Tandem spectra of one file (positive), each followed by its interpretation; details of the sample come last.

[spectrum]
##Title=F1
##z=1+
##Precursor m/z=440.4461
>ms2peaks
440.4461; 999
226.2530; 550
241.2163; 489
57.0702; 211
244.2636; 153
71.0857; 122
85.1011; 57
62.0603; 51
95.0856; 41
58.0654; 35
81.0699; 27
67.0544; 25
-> Ion C28H58NO2+, likely [M+H]+ of C28H57NO2; structure open. Class: Fatty Acyls. Confidence 0.99. tR 3.4 min.

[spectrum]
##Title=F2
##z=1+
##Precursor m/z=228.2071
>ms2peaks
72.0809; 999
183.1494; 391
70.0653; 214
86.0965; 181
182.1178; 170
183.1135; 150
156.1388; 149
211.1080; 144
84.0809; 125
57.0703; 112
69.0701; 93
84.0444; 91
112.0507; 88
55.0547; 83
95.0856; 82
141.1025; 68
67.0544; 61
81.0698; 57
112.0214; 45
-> The ion is C12H26N3O+. Confidence 0.96. tR 2.5 min.

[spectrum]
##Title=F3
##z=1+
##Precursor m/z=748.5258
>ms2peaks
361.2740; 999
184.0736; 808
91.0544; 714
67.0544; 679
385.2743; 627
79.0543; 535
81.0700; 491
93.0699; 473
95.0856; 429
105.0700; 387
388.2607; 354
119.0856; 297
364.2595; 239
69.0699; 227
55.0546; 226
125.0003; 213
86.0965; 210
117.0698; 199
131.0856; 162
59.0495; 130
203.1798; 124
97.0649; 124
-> The ion is C43H75NO7P+. Class: Glycerophospholipids. Confidence 0.99. tR 3.9 min.

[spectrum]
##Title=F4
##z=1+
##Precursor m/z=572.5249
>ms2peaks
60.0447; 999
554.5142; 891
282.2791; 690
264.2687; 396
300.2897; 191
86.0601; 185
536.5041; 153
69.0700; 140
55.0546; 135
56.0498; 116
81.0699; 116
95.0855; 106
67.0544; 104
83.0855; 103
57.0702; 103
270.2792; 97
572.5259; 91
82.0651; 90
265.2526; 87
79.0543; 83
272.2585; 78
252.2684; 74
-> The ion is C34H70NO5+. Class: Sphingolipids. Confidence 1.00. tR 3.6 min.

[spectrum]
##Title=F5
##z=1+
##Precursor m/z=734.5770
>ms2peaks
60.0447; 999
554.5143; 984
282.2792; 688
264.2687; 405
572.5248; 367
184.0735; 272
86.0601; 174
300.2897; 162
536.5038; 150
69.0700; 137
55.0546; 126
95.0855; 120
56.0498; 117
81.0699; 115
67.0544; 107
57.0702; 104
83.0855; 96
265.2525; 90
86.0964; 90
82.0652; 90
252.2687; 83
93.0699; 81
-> Ion C40H80NO10+, likely [M+H]+ of C40H79NO10; structure open. Confidence 0.97. tR 3.5 min.

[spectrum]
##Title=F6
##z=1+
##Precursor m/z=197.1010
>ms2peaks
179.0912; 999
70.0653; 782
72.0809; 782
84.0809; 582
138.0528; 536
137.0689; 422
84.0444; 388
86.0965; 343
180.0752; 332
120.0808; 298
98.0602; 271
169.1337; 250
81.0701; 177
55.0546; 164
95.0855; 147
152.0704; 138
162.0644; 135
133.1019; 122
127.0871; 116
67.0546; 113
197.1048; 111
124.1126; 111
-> Ion C6H14N4NaO2+, likely [M+Na]+ of C6H14N4O2; structure open. Class: Carboxylic acids and derivatives. Confidence 0.92. tR 0.5 min.
Structure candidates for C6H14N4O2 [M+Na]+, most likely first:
  43% Arginine, NC(N)=NCCCC(N)C(=O)O
  57% something else

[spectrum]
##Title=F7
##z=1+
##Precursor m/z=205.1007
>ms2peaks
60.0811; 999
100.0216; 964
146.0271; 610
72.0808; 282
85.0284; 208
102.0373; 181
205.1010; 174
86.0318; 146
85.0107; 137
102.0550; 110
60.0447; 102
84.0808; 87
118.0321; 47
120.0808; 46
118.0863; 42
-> Ion formula probably C8H17N2O2S+. Class: Carboxylic acids and derivatives. Confidence 0.69. tR 0.4 min.
Structure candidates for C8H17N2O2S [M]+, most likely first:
  17% C[N+](C)(C)CC1NC(C(=O)O)CS1 (in silico)
  83% something else

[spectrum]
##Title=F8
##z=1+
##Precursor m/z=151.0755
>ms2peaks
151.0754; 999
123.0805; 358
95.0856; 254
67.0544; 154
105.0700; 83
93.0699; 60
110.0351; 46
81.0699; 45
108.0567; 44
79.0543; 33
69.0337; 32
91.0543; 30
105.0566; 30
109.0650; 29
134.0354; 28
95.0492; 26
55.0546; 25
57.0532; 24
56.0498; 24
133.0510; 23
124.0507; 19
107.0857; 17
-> The ion is C9H11O2+. Confidence 1.00. tR 2.6 min.
Structure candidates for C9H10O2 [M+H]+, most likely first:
  12% 2-Ethyl-4-(2-furanyl)-2-propenal, CCC(C=O)=Cc1ccco1
  6% 2-methyl-3-(3-methylfuran-2-yl)prop-2-enal, CC(C=O)=Cc1occc1C
  82% something else

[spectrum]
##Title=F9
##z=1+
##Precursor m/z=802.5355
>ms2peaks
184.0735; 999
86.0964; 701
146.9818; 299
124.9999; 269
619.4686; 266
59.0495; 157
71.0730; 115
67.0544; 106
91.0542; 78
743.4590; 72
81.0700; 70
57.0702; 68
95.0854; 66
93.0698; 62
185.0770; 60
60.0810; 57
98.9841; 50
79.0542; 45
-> The ion is C44H78NNaO8P+. Class: Glycerophospholipids. Confidence 0.97. tR 3.7 min.

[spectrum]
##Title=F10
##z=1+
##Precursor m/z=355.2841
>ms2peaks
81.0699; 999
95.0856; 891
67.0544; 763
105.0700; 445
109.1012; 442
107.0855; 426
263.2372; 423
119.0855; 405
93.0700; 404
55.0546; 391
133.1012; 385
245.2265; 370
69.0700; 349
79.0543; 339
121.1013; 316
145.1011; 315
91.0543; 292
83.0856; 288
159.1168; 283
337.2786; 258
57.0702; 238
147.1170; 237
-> The ion is C21H39O4+. Confidence 1.00. tR 3.2 min.

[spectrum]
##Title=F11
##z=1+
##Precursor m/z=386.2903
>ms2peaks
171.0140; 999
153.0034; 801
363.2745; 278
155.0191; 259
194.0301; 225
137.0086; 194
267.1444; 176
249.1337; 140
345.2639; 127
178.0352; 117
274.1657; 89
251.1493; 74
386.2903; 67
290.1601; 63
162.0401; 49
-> No confident match or formula. tR 3.4 min.

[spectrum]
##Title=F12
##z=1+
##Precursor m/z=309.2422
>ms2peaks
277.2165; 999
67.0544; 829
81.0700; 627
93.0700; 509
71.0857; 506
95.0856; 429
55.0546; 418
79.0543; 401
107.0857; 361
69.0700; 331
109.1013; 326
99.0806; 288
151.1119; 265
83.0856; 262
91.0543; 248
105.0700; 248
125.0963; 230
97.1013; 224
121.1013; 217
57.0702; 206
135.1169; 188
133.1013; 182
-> The ion is C19H33O3+. Class: Fatty Acyls. Confidence 1.00. tR 3.0 min.

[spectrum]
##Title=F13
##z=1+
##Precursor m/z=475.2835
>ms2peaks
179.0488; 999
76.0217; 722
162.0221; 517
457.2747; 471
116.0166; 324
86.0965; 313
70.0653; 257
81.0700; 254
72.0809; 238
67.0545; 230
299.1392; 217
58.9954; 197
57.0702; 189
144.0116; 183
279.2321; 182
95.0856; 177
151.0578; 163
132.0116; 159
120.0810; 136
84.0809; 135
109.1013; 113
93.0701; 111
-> Ion formula probably C23H43N2O6S+. Confidence 0.85. tR 2.6 min.

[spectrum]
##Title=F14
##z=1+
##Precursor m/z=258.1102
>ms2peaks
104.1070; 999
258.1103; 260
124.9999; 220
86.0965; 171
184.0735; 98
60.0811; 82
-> No annotation. tR 0.4 min.

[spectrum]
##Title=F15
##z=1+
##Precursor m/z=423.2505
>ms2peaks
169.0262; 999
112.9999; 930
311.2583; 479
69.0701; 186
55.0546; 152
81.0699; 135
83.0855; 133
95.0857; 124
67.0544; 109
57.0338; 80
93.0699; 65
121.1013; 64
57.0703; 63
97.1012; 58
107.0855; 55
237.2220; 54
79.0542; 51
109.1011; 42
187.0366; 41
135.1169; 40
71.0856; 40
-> Ion C20H40O7P+, likely [M+H]+ of C20H39O7P; structure open. Class: Glycerophospholipids. Confidence 0.98. tR 3.4 min.
Structure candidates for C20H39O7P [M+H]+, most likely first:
  18% CCCCCCC=CCCCCCCCC(=O)OCC(O)COP(=O)(O)OC (in silico)
  82% something else

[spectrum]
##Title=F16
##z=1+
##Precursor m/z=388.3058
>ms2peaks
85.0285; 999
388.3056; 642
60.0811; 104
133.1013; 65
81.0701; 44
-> Level 3: CAR 14:0;O | C21H41NO5 | [M+H]+. The places of the oxygens and of any double bond are not determined. tR 2.7 min.

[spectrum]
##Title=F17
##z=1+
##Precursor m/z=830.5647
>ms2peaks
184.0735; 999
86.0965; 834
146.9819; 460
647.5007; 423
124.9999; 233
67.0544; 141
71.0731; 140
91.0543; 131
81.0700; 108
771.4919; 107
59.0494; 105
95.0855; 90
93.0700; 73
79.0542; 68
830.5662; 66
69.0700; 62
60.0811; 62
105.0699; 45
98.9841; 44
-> The ion is C46H82NNaO8P+. Class: Glycerophospholipids. Confidence 0.92. tR 4.0 min.

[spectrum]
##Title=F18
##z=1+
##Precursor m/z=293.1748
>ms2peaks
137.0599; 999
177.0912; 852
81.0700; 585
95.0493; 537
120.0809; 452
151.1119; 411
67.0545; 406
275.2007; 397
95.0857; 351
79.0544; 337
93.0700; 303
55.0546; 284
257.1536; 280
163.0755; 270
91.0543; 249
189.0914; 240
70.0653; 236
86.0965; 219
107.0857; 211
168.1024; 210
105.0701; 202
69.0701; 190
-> Formula C17H24O4 ([M+H]+), rings plus double bonds: 6. No structure assigned. tR 2.5 min.

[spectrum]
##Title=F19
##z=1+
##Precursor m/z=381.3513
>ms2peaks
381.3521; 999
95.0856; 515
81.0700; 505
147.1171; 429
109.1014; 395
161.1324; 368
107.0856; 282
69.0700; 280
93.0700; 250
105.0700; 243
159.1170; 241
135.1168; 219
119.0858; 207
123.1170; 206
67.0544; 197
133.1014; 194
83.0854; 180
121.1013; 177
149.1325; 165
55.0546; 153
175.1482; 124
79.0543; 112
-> The ion is C28H45+. Class: Steroids and steroid derivatives. Confidence 0.99. tR 3.8 min.

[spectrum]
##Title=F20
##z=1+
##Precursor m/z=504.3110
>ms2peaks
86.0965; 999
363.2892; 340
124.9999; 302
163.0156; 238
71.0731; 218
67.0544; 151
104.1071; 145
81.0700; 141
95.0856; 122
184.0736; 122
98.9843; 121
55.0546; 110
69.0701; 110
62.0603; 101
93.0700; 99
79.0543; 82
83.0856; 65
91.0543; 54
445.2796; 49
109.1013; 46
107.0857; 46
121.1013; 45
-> The ion is C25H47NO7P+. Confidence 0.91. tR 2.9 min.

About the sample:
Organism or sample type: Mus musculus
Mass spectrometer: Q Exactive
Study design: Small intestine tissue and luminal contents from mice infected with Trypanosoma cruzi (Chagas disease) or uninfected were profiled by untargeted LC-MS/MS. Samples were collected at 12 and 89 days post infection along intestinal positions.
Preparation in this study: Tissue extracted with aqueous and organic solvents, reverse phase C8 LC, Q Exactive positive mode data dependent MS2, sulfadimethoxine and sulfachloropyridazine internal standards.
Sample metadata: health: Chagas disease; method: C8 reverse phase, positive mode, Q Exactive ddMS2; setting: ileum; treatment: Trypanosoma cruzi infection; distance from anus: 10 cm; time: 89 days post infection; material: small intestine tissue
Dataset: Mice GIMap Small-Intestine Positive
Accession: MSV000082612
